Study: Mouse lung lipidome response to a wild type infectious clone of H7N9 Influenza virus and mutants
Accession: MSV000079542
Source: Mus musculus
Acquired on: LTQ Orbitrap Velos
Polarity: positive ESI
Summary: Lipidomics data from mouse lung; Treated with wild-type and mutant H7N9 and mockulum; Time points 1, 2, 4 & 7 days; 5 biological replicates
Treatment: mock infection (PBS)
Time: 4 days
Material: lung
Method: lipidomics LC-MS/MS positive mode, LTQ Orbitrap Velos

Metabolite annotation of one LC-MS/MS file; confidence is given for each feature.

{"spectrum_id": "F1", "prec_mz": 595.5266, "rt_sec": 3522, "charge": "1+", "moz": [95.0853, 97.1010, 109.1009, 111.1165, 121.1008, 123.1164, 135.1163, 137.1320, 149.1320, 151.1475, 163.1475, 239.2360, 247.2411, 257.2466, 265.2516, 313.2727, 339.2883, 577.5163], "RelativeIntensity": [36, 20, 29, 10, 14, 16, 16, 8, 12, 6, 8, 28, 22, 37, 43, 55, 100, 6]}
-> C37H71O5+; most likely C37H70O5 as [M+H]+. No structure assigned. Class: Glycerolipids.
Peak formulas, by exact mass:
- 577.5163 = C37H69O4+ (H2O lost)
- 339.2883 = C21H39O3+
- 313.2727 = C19H37O3+
- 265.2516 = C18H33O+
- 257.2466 = C16H33O2+
- 247.2411 = C18H31+
- 239.2360 = C16H31O+
- 163.1475 = C12H19+
- 151.1475 = C11H19+
- 149.1320 = C11H17+
- 137.1320 = C10H17+
- 135.1163 = C10H15+
- 123.1164 = C9H15+
- 121.1008 = C9H13+
- 111.1165 = C8H15+
- 109.1009 = C8H13+
- 97.1010 = C7H13+
- 95.0853 = C7H11+

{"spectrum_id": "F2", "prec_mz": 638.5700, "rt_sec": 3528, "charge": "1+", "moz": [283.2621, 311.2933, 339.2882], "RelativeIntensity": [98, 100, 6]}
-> C39H76NO5+; most likely C39H72O5 as [M+NH4]+. No structure assigned. Class: Glycerolipids.
Peak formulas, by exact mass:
- 339.2882 = C21H39O3+
- 311.2933 = C20H39O2+
- 283.2621 = C18H35O2+

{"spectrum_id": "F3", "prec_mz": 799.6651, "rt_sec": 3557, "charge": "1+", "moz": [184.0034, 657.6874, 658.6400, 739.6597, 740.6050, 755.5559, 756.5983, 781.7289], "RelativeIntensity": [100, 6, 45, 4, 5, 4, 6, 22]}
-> [M+H]+ of PE-Cer 44:2;O2, C46H91N2O6P.
Peak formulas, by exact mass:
- 184.0034 = C6H5N2O3P+•

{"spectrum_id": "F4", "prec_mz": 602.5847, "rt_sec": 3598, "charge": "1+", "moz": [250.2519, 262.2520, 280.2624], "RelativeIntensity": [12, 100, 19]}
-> Ion formula C40H76NO2+; adduct and structure open. Class: Fatty Acyls.
Peak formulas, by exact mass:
- 280.2624 = C18H34NO+
- 262.2520 = C18H32N+
- 250.2519 = C17H32N+

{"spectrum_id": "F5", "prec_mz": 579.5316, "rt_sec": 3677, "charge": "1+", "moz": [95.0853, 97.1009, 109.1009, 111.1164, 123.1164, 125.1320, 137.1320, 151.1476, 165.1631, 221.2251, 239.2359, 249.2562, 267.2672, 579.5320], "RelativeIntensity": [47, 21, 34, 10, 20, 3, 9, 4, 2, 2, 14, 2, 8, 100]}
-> Ion formula C37H71O4+; adduct and structure open. Class: Glycerolipids.
Peak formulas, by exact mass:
- 579.5320 = precursor
- 267.2672 = C18H35O+
- 249.2562 = C18H33+
- 239.2359 = C16H31O+
- 221.2251 = C16H29+
- 165.1631 = C12H21+
- 151.1476 = C11H19+
- 137.1320 = C10H17+
- 125.1320 = C9H17+
- 123.1164 = C9H15+
- 111.1164 = C8H15+
- 109.1009 = C8H13+
- 97.1009 = C7H13+
- 95.0853 = C7H11+
